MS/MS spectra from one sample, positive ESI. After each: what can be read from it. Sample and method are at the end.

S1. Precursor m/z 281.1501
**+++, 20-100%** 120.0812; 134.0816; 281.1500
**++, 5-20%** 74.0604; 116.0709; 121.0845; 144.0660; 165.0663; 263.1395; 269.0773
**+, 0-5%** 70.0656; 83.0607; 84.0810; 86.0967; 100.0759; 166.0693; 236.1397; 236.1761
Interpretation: C14H21N2O4+; most likely C14H20N2O4 as [M+H]+. No structure assigned.
Assigned peaks: m/z 74.0604 C3H8NO+; m/z 83.0607 C4H7N2+; m/z 84.0810 C5H10N+; m/z 86.0967 C5H12N+; m/z 100.0759 C5H10NO+; m/z 116.0709 C5H10NO2+; m/z 120.0812 C8H10N+; m/z 134.0816 C5H12NO3+; m/z 144.0660 C6H10NO3+; m/z 165.0663 C8H9N2O2+; m/z 263.1395 C14H19N2O3+; m/z 281.1500 C14H21N2O4+ (precursor)
Possible structures for C14H20N2O4 [M+H]+ (probability): COC(=O)C(NC(=O)C(N)Cc1ccccc1)C(C)O (in silico) 21%; other 79%

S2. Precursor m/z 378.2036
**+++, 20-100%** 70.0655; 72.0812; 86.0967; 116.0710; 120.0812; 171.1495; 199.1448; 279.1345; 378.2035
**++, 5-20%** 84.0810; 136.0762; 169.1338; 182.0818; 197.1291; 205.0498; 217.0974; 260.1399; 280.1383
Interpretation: C19H28N3O5+; most likely C19H27N3O5 as [M+H]+. No structure assigned.
Assigned peaks: m/z 70.0655 C4H8N+; m/z 72.0812 C4H10N+; m/z 84.0810 C5H10N+; m/z 86.0967 C5H12N+; m/z 116.0710 C5H10NO2+; m/z 120.0812 C8H10N+; m/z 136.0762 C8H10NO+; m/z 169.1338 C9H17N2O+; m/z 171.1495 C9H19N2O+; m/z 182.0818 C9H12NO3+; m/z 197.1291 C10H17N2O2+; m/z 199.1448 C10H19N2O2+; m/z 205.0498 C11H9O4+; m/z 217.0974 C12H13N2O2+; m/z 260.1399 C14H18N3O2+; m/z 279.1345 C14H19N2O4+; m/z 378.2035 C19H28N3O5+ (precursor)

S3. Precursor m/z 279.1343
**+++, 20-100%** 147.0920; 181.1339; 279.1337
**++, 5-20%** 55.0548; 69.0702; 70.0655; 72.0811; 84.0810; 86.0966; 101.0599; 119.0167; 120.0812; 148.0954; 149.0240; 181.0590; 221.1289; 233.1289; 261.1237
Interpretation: Composition C14H19N2O4+; not identified further.
Assigned peaks: m/z 55.0548 C4H7+; m/z 69.0702 C5H9+; m/z 70.0655 C4H8N+; m/z 72.0811 C4H10N+; m/z 84.0810 C5H10N+; m/z 86.0966 C5H12N+; m/z 101.0599 C5H9O2+; m/z 120.0812 C8H10N+; m/z 147.0920 C9H11N2+; m/z 149.0240 C8H5O3+; m/z 181.1339 C10H17N2O+; m/z 221.1289 C12H17N2O2+; m/z 233.1289 C13H17N2O2+; m/z 261.1237 C14H17N2O3+; m/z 279.1337 C14H19N2O4+ (precursor)

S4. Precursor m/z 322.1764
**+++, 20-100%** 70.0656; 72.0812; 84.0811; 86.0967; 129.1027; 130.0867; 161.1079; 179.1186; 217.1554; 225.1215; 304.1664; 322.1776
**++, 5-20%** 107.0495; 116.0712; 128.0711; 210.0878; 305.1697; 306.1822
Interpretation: C16H24N3O4+; most likely C16H23N3O4 as [M+H]+. No structure assigned.
Assigned peaks: m/z 70.0656 C4H8N+; m/z 72.0812 C4H10N+; m/z 84.0811 C5H10N+; m/z 86.0967 C5H12N+; m/z 107.0495 C7H7O+; m/z 116.0712 C5H10NO2+; m/z 128.0711 C6H10NO2+; m/z 129.1027 C6H13N2O+; m/z 130.0867 C6H12NO2+; m/z 161.1079 C10H13N2+; m/z 179.1186 C10H15N2O+; m/z 210.0878 C9H12N3O3+; m/z 217.1554 C10H21N2O3+; m/z 304.1664 C16H22N3O3+; m/z 322.1776 C16H24N3O4+ (precursor)

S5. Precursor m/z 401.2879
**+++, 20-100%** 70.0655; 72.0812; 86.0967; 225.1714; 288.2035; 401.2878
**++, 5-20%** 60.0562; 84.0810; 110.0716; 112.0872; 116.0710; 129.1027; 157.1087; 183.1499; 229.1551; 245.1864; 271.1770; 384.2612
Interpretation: C18H37N6O4+; most likely C18H36N6O4 as [M+H]+. No structure assigned. Likely class: Polypeptides.
Assigned peaks: m/z 70.0655 C4H8N+; m/z 72.0812 C4H10N+; m/z 84.0810 C5H10N+; m/z 86.0967 C5H12N+; m/z 110.0716 C5H8N3+; m/z 112.0872 C5H10N3+; m/z 116.0710 C5H10NO2+; m/z 129.1027 C6H13N2O+; m/z 157.1087 C6H13N4O+; m/z 183.1499 C10H19N2O+; m/z 225.1714 C11H21N4O+; m/z 229.1551 C11H21N2O3+; m/z 245.1864 C12H25N2O3+; m/z 271.1770 C12H23N4O3+; m/z 288.2035 C12H26N5O3+; m/z 384.2612 C18H34N5O4+; m/z 401.2878 C18H37N6O4+ (precursor)
Possible structures for C18H36N6O4 [M+H]+ (probability): Arg-Ile-Ile, CCC(C)C(NC(=O)C(NC(=O)C(N)CCCN=C(N)N)C(C)CC)C(=O)O 8%; Arg-Ile-Leu, CCC(C)C(NC(=O)C(N)CCCN=C(N)N)C(=O)NC(CC(C)C)C(=O)O 4%; Arg-Leu-Ile, CCC(C)C(NC(=O)C(CC(C)C)NC(=O)C(N)CCCN=C(N)N)C(=O)O 4%; other 84%

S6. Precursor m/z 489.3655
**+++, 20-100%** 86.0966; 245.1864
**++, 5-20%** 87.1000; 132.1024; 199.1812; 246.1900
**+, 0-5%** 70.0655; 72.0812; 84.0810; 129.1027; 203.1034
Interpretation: Composition C24H49N4O6+; not identified further. Likely class: Carboxylic acids and derivatives.
Assigned peaks: m/z 70.0655 C4H8N+; m/z 86.0966 C5H12N+; m/z 132.1024 C6H14NO2+; m/z 199.1812 C11H23N2O+; m/z 245.1864 C12H25N2O3+
Possible structures for C12H24N2O3 [2M+H]+ (probability): H-Leu-Ile-OH, CCC(C)C(NC(=O)C(N)CC(C)C)C(=O)O 27%; Leucylleucine, CC(C)CC(N)C(=O)NC(CC(C)C)C(=O)O 13%; Isoleucylisoleucine, CCC(C)C(N)C(=O)NC(C(=O)O)C(C)CC 11%; H-Ile-Leu-OH, CCC(C)C(N)C(=O)NC(CC(C)C)C(=O)O 9%; other 40%

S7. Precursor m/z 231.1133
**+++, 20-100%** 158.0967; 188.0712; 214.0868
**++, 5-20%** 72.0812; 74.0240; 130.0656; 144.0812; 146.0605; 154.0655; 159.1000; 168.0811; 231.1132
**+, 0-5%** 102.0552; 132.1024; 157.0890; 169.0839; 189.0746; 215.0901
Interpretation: C13H14N2O2, seen as [M+H]+. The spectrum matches Tetrahydroharman-3-carboxylic acid, CC1NC(C(=O)O)Cc2c1[nH]c1ccccc21 (MSI level 2). Isomers are not excluded.
Assigned peaks: m/z 74.0240 C2H4NO2+; m/z 102.0552 C4H8NO2+; m/z 130.0656 C9H8N+ indolylmethyl (quinolinium); m/z 144.0812 C10H10N+; m/z 146.0605 C9H8NO+; m/z 154.0655 C11H8N+; m/z 158.0967 C11H12N+; m/z 168.0811 C12H10N+; m/z 188.0712 C11H10NO2+; m/z 214.0868 C13H12NO2+; m/z 231.1132 C13H15N2O2+ (precursor)

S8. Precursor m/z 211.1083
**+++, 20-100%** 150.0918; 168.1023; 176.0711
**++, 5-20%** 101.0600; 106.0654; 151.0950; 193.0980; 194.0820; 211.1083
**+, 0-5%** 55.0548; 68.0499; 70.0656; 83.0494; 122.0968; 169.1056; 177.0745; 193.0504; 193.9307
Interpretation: C10H15N2O3+; most likely C10H14N2O3 as [M+H]+. No structure assigned.
Assigned peaks: m/z 70.0656 C4H8N+; m/z 101.0600 C5H9O2+; m/z 106.0654 C7H8N+; m/z 150.0918 C9H12NO+; m/z 168.1023 C9H14NO2+; m/z 176.0711 C10H10NO2+; m/z 193.0980 C10H13N2O2+; m/z 194.0820 C10H12NO3+; m/z 211.1083 C10H15N2O3+ (precursor)
Possible structures for C10H14N2O3 [M+H]+ (probability): NC(=O)c1ccn(CCCCC(=O)O)c1 (in silico) 10%; other 90%

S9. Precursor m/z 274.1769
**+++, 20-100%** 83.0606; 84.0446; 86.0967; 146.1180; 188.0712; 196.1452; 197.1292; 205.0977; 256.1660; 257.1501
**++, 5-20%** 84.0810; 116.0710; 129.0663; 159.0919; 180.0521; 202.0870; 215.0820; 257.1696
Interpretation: C12H24N3O4+; most likely C12H23N3O4 as [M+H]+. No structure assigned.
Assigned peaks: m/z 83.0606 C4H7N2+; m/z 84.0446 C4H6NO+; m/z 84.0810 C5H10N+; m/z 86.0967 C5H12N+; m/z 116.0710 C5H10NO2+; m/z 129.0663 C5H9N2O2+; m/z 146.1180 C7H16NO2+; m/z 159.0919 C10H11N2+; m/z 196.1452 C10H18N3O+; m/z 197.1292 C10H17N2O2+; m/z 256.1660 C12H22N3O3+; m/z 257.1501 C12H21N2O4+

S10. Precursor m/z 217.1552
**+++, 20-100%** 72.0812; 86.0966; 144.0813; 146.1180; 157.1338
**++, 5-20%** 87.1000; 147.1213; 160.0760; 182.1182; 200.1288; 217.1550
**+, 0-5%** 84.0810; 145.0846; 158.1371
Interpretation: C10H21N2O3+; most likely C10H20N2O3 as [M+H]+. No structure assigned.
Assigned peaks: m/z 72.0812 C4H10N+; m/z 86.0966 C5H12N+; m/z 146.1180 C7H16NO2+; m/z 157.1338 C8H17N2O+; m/z 182.1182 C10H16NO2+; m/z 200.1288 C10H18NO3+; m/z 217.1550 C10H21N2O3+ (precursor)
Possible structures for C10H20N2O3 [M+H]+ (probability): Valylvaline, CC(C)C(N)C(=O)NC(C(=O)O)C(C)C 17%; other 83%

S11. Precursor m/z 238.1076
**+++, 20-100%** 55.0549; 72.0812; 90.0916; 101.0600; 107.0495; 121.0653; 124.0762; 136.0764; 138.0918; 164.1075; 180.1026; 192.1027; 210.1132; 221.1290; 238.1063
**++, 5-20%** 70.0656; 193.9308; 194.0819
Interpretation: Unknown.

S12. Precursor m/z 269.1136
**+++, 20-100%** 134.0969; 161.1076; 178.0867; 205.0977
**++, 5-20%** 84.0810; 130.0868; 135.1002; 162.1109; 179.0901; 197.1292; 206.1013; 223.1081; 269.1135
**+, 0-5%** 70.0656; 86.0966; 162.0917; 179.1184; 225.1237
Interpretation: C12H17N2O5+; most likely C12H16N2O5 as [M+H]+. No structure assigned.
Assigned peaks: m/z 84.0810 C5H10N+; m/z 130.0868 C6H12NO2+; m/z 134.0969 C9H12N+; m/z 161.1076 C10H13N2+; m/z 178.0867 C10H12NO2+; m/z 197.1292 C10H17N2O2+; m/z 205.0977 C11H13N2O2+; m/z 223.1081 C11H15N2O3+; m/z 225.1237 C11H17N2O3+; m/z 269.1135 C12H17N2O5+ (precursor)
Possible structures for C12H16N2O5 [M+H]+ (probability): NC(CCCCn1c(C=O)ccc1C(=O)O)C(=O)O (in silico) 18%; other 82%

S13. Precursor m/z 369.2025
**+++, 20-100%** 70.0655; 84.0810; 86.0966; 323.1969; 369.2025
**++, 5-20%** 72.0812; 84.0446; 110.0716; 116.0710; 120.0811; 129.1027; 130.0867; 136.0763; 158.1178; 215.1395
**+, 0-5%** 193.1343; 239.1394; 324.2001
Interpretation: Best ion formula, uncertain: C18H29N2O6+.
Assigned peaks: m/z 70.0655 C4H8N+; m/z 72.0812 C4H10N+; m/z 84.0446 C4H6NO+; m/z 84.0810 C5H10N+; m/z 86.0966 C5H12N+; m/z 116.0710 C5H10NO2+; m/z 120.0811 C8H10N+; m/z 129.1027 C6H13N2O+; m/z 130.0867 C6H12NO2+; m/z 136.0763 C8H10NO+; m/z 158.1178 C8H16NO2+; m/z 193.1343 C11H17N2O+; m/z 215.1395 C10H19N2O3+; m/z 239.1394 C12H19N2O3+; m/z 323.1969 C17H27N2O4+; m/z 369.2025 C18H29N2O6+ (precursor)

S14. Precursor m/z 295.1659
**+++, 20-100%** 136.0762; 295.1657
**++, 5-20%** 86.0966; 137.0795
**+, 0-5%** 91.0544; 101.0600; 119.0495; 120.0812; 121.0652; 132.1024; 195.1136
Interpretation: H-Tyr-Leu-OH, C15H22N2O4, [M+H]+, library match (level 2). SMILES CC(C)CC(NC(=O)C(N)Cc1ccc(O)cc1)C(=O)O Could also be H-Tyr-Ile-OH (CCC(C)C(NC(=O)C(N)Cc1ccc(O)cc1)C(=O)O).
Assigned peaks: m/z 86.0966 C5H12N+; m/z 91.0544 C7H7+; m/z 119.0495 C8H7O+; m/z 121.0652 C8H9O+; m/z 132.1024 C6H14NO2+; m/z 136.0762 C8H10NO+; m/z 295.1657 C15H23N2O4+ (precursor)

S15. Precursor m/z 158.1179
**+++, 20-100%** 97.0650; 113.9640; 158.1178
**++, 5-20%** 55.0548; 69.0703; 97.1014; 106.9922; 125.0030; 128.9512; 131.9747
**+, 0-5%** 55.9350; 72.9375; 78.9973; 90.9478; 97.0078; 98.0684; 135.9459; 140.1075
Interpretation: Composition C8H16NO2+; not identified further.
Assigned peaks: m/z 55.0548 C4H7+; m/z 69.0703 C5H9+; m/z 97.0650 C6H9O+; m/z 97.1014 C7H13+; m/z 140.1075 C8H14NO+; m/z 158.1178 C8H16NO2+ (precursor)

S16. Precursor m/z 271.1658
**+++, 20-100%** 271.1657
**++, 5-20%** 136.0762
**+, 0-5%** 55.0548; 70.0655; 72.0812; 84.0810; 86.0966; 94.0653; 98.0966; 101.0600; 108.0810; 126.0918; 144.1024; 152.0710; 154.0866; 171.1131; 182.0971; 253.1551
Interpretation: C13H23N2O4+; most likely C13H22N2O4 as [M+H]+. No structure assigned.
Assigned peaks: m/z 55.0548 C4H7+; m/z 70.0655 C4H8N+; m/z 72.0812 C4H10N+; m/z 84.0810 C5H10N+; m/z 86.0966 C5H12N+; m/z 94.0653 C6H8N+; m/z 98.0966 C6H12N+; m/z 101.0600 C5H9O2+; m/z 108.0810 C7H10N+; m/z 126.0918 C7H12NO+; m/z 136.0762 C8H10NO+; m/z 144.1024 C7H14NO2+; m/z 152.0710 C8H10NO2+; m/z 154.0866 C8H12NO2+; m/z 171.1131 C8H15N2O2+; m/z 182.0971 C13H12N+; m/z 253.1551 C13H21N2O3+; m/z 271.1657 C13H23N2O4+ (precursor)
Possible structures for C13H22N2O4 [M+H]+ (probability): O=C(O)CCCCN=CCC=NCCCCC(=O)O (in silico) 10%; other 90%

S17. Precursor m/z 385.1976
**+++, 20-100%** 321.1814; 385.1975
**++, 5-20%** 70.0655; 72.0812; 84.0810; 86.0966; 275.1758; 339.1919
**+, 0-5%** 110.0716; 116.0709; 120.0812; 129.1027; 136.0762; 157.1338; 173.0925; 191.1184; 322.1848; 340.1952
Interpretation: C18H29N2O7+ fits the precursor and fragments; [M+H]+ of C18H28N2O7. Structure not assigned.
Assigned peaks: m/z 70.0655 C4H8N+; m/z 72.0812 C4H10N+; m/z 84.0810 C5H10N+; m/z 86.0966 C5H12N+; m/z 116.0709 C5H10NO2+; m/z 120.0812 C8H10N+; m/z 129.1027 C6H13N2O+; m/z 136.0762 C8H10NO+; m/z 157.1338 C8H17N2O+; m/z 173.0925 C7H13N2O3+; m/z 191.1184 C11H15N2O+; m/z 275.1758 C16H23N2O2+; m/z 321.1814 C17H25N2O4+; m/z 339.1919 C17H27N2O5+; m/z 385.1975 C18H29N2O7+ (precursor)

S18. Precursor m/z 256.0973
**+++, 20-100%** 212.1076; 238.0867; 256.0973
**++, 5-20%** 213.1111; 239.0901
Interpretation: C15H14NO3+; most likely C15H13NO3 as [M+H]+. No structure assigned.
Assigned peaks: m/z 212.1076 C14H14NO+; m/z 238.0867 C15H12NO2+; m/z 256.0973 C15H14NO3+ (precursor)

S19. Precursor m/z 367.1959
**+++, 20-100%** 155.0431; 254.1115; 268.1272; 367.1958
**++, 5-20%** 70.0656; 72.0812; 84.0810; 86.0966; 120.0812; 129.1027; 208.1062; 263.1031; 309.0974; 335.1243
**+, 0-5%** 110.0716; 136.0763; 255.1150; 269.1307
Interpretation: C15H28N4NaO5+; most likely C15H28N4O5 as [M+Na]+. No structure assigned.
Assigned peaks: m/z 70.0656 C4H8N+; m/z 72.0812 C4H10N+; m/z 84.0810 C5H10N+; m/z 86.0966 C5H12N+; m/z 110.0716 C5H8N3+; m/z 120.0812 C8H10N+; m/z 129.1027 C6H13N2O+; m/z 136.0763 C8H10NO+; m/z 155.0431 C4H8N2NaO3+; m/z 208.1062 C8H15N3NaO2+; m/z 254.1115 C9H17N3NaO4+; m/z 268.1272 C10H19N3NaO4+; m/z 367.1958 C15H28N4NaO5+ (precursor)

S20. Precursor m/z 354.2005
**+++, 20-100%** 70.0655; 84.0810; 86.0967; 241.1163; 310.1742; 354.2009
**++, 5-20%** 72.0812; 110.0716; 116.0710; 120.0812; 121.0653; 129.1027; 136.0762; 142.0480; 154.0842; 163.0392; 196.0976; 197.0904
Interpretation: C15H29N3NaO5+; most likely C15H29N3O5 as [M+Na]+. No structure assigned.
Assigned peaks: m/z 70.0655 C4H8N+; m/z 72.0812 C4H10N+; m/z 84.0810 C5H10N+; m/z 86.0967 C5H12N+; m/z 110.0716 C5H8N3+; m/z 116.0710 C5H10NO2+; m/z 120.0812 C8H10N+; m/z 121.0653 C8H9O+; m/z 129.1027 C6H13N2O+; m/z 136.0762 C8H10NO+; m/z 142.0480 C4H9NNaO3+; m/z 154.0842 C6H13NNaO2+; m/z 163.0392 C9H7O3+; m/z 196.0976 C10H14NO3+; m/z 197.0904 C7H14N2NaO3+; m/z 241.1163 C9H18N2NaO4+; m/z 310.1742 C13H25N3NaO4+; m/z 354.2009 C15H29N3NaO5+ (precursor)

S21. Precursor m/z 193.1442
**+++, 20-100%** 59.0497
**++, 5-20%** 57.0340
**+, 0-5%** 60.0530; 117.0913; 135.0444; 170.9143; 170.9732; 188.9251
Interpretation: C9H21O4+; most likely C9H20O4 as [M+H]+. No structure assigned. Likely class: Organooxygen compounds.
Assigned peaks: m/z 57.0340 C3H5O+; m/z 59.0497 C3H7O+
Possible structures for C9H20O4 [M+H]+ (probability): 2-[2-(2-hydroxypropoxy)propoxy]propan-1-ol, CC(O)COC(C)COC(C)CO 34%; 3-[3-(3-hydroxypropoxy)propoxy]propan-1-ol, OCCCOCCCOCCCO 28%; 1-[2-(2-hydroxypropoxy)propoxy]propan-2-ol, CC(O)COCC(C)OCC(C)O 5%; other 33%

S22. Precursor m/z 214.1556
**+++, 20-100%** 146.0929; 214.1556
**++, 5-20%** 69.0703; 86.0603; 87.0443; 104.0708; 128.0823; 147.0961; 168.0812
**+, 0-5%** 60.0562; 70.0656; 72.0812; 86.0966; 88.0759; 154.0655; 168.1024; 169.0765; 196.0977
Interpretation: C10H20N3O2+; most likely C10H19N3O2 as [M+H]+. No structure assigned.
Assigned peaks: m/z 69.0703 C5H9+; m/z 86.0603 C4H8NO+; m/z 87.0443 C4H7O2+; m/z 104.0708 C4H10NO2+; m/z 128.0823 C5H10N3O+; m/z 146.0929 C5H12N3O2+; m/z 214.1556 C10H20N3O2+ (precursor)
Possible structures for C10H19N3O2 [M+H]+ (probability): CC(C)=CCNC(N)=NCCCC(=O)O 21%; N-(3-carboxypropyl)-N-(3-methyl-2-butenyl) guanidine, CC(C)=CCN(CCCC(=O)O)C(=N)N 10%; CC(C)=CCOC(=O)CCCN=C(N)N (in silico) 6%; other 63%

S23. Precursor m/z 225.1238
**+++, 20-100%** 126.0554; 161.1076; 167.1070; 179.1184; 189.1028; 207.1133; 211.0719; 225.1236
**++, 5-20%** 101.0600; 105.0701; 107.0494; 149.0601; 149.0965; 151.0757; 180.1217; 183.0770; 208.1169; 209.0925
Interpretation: C11H17N2O3+; most likely C11H16N2O3 as [M+H]+. No structure assigned.
Assigned peaks: m/z 101.0600 C5H9O2+; m/z 105.0701 C8H9+; m/z 107.0494 C7H7O+; m/z 126.0554 C6H8NO2+; m/z 149.0601 C9H9O2+; m/z 149.0965 C10H13O+; m/z 151.0757 C9H11O2+; m/z 161.1076 C10H13N2+; m/z 167.1070 C10H15O2+; m/z 179.1184 C10H15N2O+; m/z 183.0770 C8H11N2O3+; m/z 189.1028 C11H13N2O+; m/z 207.1133 C11H15N2O2+; m/z 209.0925 C10H13N2O3+; m/z 225.1236 C11H17N2O3+ (precursor)

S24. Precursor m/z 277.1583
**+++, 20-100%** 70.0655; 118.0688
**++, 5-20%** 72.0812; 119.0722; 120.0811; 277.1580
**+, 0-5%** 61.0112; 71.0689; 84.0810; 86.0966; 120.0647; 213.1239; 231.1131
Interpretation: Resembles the [M+H]+ spectrum of Met-Leu (CSCCC(N)C(=O)NC(CC(C)C)C(=O)O, m/z 263.1424); the precursor differs by +CH2. That gives C12H24N2O3S ([M+H]+). Reads as one more CH2 (methylated form or homolog). The formula is firmer than the structure.
Assigned peaks: m/z 61.0112 C2H5S+; m/z 70.0655 C4H8N+; m/z 84.0810 C5H10N+; m/z 86.0966 C5H12N+; m/z 118.0688 C5H12NS+; m/z 120.0811 C8H10N+; m/z 277.1580 C12H25N2O3S+ (precursor)

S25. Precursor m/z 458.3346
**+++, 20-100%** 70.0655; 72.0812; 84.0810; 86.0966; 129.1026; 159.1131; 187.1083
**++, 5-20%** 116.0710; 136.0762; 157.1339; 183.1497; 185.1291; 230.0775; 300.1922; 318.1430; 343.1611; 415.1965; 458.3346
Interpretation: C22H44N5O5+; most likely C22H43N5O5 as [M+H]+. No structure assigned.
Assigned peaks: m/z 70.0655 C4H8N+; m/z 72.0812 C4H10N+; m/z 84.0810 C5H10N+; m/z 86.0966 C5H12N+; m/z 116.0710 C5H10NO2+; m/z 129.1026 C6H13N2O+; m/z 136.0762 C8H10NO+; m/z 157.1339 C8H17N2O+; m/z 159.1131 C7H15N2O2+; m/z 183.1497 C10H19N2O+; m/z 185.1291 C9H17N2O2+; m/z 187.1083 C8H15N2O3+; m/z 230.0775 C8H12N3O5+; m/z 300.1922 C14H26N3O4+; m/z 458.3346 C22H44N5O5+ (precursor)
Possible structures for C22H43N5O5 [M+H]+ (probability): CC(C)CC(NC(=O)C(NC(=O)C(NC(=O)C(N)CCCCN)C(C)C)C(C)C)C(=O)O (in silico) 6%; CCC(C)C(NC(=O)C(NC(=O)C(NC(=O)C(N)CCCCN)C(C)C)C(C)C)C(=O)O (in silico) 5%; other 89%

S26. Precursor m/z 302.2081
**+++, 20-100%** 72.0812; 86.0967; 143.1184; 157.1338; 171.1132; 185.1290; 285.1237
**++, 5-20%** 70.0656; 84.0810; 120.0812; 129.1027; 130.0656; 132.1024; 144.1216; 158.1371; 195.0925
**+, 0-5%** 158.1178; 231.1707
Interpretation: C14H28N3O4+; most likely C14H27N3O4 as [M+H]+. No structure assigned.
Assigned peaks: m/z 70.0656 C4H8N+; m/z 72.0812 C4H10N+; m/z 84.0810 C5H10N+; m/z 86.0967 C5H12N+; m/z 120.0812 C8H10N+; m/z 129.1027 C6H13N2O+; m/z 130.0656 C9H8N+; m/z 132.1024 C6H14NO2+; m/z 143.1184 C7H15N2O+; m/z 157.1338 C8H17N2O+; m/z 158.1178 C8H16NO2+; m/z 171.1132 C8H15N2O2+; m/z 185.1290 C9H17N2O2+; m/z 231.1707 C11H23N2O3+
Possible structures for C14H27N3O4 [M+H]+ (probability): Ala-Val-Ile, CCC(C)C(NC(=O)C(NC(=O)C(C)N)C(C)C)C(=O)O 17%; Ala-Val-Leu, CC(C)CC(NC(=O)C(NC(=O)C(C)N)C(C)C)C(=O)O 12%; other 71%

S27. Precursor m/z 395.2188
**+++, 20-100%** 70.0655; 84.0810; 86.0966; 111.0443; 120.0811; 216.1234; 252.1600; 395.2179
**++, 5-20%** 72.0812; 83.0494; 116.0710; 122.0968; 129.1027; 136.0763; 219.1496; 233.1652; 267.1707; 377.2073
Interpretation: C20H31N2O6+; most likely C20H30N2O6 as [M+H]+. No structure assigned.
Assigned peaks: m/z 70.0655 C4H8N+; m/z 72.0812 C4H10N+; m/z 83.0494 C5H7O+; m/z 84.0810 C5H10N+; m/z 86.0966 C5H12N+; m/z 111.0443 C6H7O2+; m/z 116.0710 C5H10NO2+; m/z 120.0811 C8H10N+; m/z 122.0968 C8H12N+; m/z 129.1027 C6H13N2O+; m/z 136.0763 C8H10NO+; m/z 216.1234 C10H18NO4+; m/z 219.1496 C13H19N2O+; m/z 233.1652 C14H21N2O+; m/z 252.1600 C14H22NO3+; m/z 267.1707 C14H23N2O3+; m/z 377.2073 C20H29N2O5+; m/z 395.2179 C20H31N2O6+ (precursor)

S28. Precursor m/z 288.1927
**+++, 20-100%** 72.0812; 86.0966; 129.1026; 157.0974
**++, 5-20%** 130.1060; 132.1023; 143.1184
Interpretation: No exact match. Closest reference: ValylIsoleucine, CCC(C)C(NC(=O)C(N)C(C)C)C(=O)O ([M+H]+ 231.1703), shifted by +57.0215 (+C2H3NO). Likely C13H25N3O4, observed as [M+H]+. The link is tentative.
Assigned peaks: m/z 72.0812 C4H10N+; m/z 86.0966 C5H12N+; m/z 129.1026 C6H13N2O+; m/z 132.1023 C6H14NO2+; m/z 143.1184 C7H15N2O+

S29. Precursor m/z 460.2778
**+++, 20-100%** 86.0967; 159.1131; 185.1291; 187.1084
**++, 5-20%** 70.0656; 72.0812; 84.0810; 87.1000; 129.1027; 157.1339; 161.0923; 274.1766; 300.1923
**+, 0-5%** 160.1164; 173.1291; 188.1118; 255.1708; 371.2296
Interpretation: C20H38N5O7+; most likely C20H37N5O7 as [M+H]+. No structure assigned.
Assigned peaks: m/z 70.0656 C4H8N+; m/z 72.0812 C4H10N+; m/z 84.0810 C5H10N+; m/z 86.0967 C5H12N+; m/z 129.1027 C6H13N2O+; m/z 157.1339 C8H17N2O+; m/z 159.1131 C7H15N2O2+; m/z 161.0923 C6H13N2O3+; m/z 185.1291 C9H17N2O2+; m/z 187.1084 C8H15N2O3+; m/z 255.1708 C13H23N2O3+; m/z 274.1766 C12H24N3O4+; m/z 300.1923 C14H26N3O4+
Possible structures for C20H37N5O7 [M+H]+ (probability): CCC(C)C(NC(=O)C(NC(=O)C(N)CO)C(C)C)C(=O)NC(C)C(=O)NC(C)C(=O)O (in silico) 11%; other 89%
